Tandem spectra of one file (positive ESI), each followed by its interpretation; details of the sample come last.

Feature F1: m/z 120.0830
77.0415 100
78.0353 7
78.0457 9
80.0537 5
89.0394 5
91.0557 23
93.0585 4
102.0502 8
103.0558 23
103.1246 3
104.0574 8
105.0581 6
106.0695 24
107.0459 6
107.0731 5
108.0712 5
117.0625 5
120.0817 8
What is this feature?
Composition C5H14NS+; not identified further. (p = 0.95). Retention 69 s.
Peak assignments: m/z 77.0415 C3H9S+ (C2H5N lost)

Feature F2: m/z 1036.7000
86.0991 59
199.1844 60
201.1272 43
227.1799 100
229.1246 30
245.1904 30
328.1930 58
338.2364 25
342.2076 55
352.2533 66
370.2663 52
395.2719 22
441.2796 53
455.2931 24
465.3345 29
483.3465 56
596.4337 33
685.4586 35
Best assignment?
Surfactin C, CC(C)CCCCCCCCCC1CC(O)=NC(CCC(=O)O)C(O)=NC(CC(C)C)C(O)=NC(CC(C)C)C(O)=NC(C(C)C)C(O)=NC(CC(=O)O)C(O)=NC(CC(C)C)C(O)=NC(CC(C)C)C(=O)O1 or a close isomer (C53H93N7O13, [M+H]+). (p = 0.93). Retention 583 s.
Ranked candidates for C53H93N7O13 [M+H]+: Surfactin C, CC(C)CCCCCCCCCC1CC(O)=NC(CCC(=O)O)C(O)=NC(CC(C)C)C(O)=NC(CC(C)C)C(O)=NC(C(C)C)C(O)=NC(CC(=O)O)C(O)=NC(CC(C)C)C(O)=NC(CC(C)C)C(=O)O1 (0.46); CCC(C)CCCCCCCCC1CC(O)=NC(CCC(=O)O)C(O)=NC(CC(C)C)C(O)=NC(CC(C)C)C(O)=NC(C(C)C)C(O)=NC(CC(=O)O)C(O)=NC(CC(C)C)C(O)=NC(CC(C)C)C(=O)O1 (0.03); not listed (0.51)
Peak assignments: m/z 201.1272 C14H17O+; m/z 227.1799 C17H23+; m/z 245.1904 C17H25O+; m/z 328.1930 C9H26N7O6+; m/z 338.2364 C22H30N2O+•; m/z 342.2076 C21H28NO3+; m/z 370.2663 C14H36N5O6+; m/z 395.2719 C30H35+; m/z 685.4586 C31H65N4O12+

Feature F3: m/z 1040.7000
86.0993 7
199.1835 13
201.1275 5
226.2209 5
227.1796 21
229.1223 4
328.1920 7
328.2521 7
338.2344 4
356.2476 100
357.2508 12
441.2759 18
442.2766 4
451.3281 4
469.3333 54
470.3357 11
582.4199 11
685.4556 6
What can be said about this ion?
C52H94N7O14+; most likely C52H93N7O14 as [M+H]+. No structure assigned. Class: Carboxylic acids and derivatives. (p = 0.92). Retention 498 s.
Ranked candidates for C52H93N7O14 [M+H]+: CC(C)CCCCCCCCC(O)CC(=O)NC(CCC(=O)O)C(=O)NC(CC(C)C)C(=O)NC(CC(C)C)C(=O)NC(C(=O)NC(CC(=O)O)C(=O)NC(CC(C)C)C(=O)NC(CC(C)C)C(=O)O)C(C)C (0.09); Gageostatin A, CCC(C)CCCCCCCC(O)CC(=O)NC(CCC(=O)O)C(=O)NC(CC(C)C)C(=O)NC(CC(C)C)C(=O)NC(C(=O)NC(CC(=O)O)C(=O)NC(CC(C)C)C(=O)NC(CC(C)C)C(=O)O)C(C)C (0.08); CCCCCCCCCCCC(O)CC(=O)NC(CCC(=O)O)C(=O)NC(CC(C)C)C(=O)NC(CC(C)C)C(=O)NC(C(=O)NC(CC(=O)O)C(=O)NC(CC(C)C)C(=O)NC(CC(C)C)C(=O)O)C(C)C (0.07); not listed (0.76)
Peak assignments: m/z 201.1275 C14H17O+; m/z 227.1796 C17H23+; m/z 328.1920 C20H26NO3+; m/z 356.2476 C22H32N2O2+•

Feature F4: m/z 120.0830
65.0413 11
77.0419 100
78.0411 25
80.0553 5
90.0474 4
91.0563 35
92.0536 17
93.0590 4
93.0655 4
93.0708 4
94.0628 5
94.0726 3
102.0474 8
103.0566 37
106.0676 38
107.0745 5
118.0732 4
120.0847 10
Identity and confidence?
Composition C5H14NS+; not identified further. (p = 0.95). Retention 69 s.
Peak assignments: m/z 77.0419 C3H9S+ (C2H5N lost); m/z 92.0536 C3H10NS+ (C2H4 lost); m/z 103.0566 C5H11S+ (NH3 lost); m/z 106.0676 C4H12NS+ (CH2 lost); m/z 120.0847 precursor

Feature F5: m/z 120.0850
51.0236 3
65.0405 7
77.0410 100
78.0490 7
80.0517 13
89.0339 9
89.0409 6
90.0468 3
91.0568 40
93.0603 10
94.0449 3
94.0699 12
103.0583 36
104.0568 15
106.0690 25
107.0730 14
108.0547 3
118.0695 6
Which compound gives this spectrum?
Composition C5H14NS+; not identified further. (p = 0.95). Retention 70 s.
Peak assignments: m/z 77.0410 C3H9S+ (C2H5N lost); m/z 91.0568 C4H11S+ (CH3N lost); m/z 103.0583 C5H11S+ (NH3 lost); m/z 106.0690 C4H12NS+ (CH2 lost)
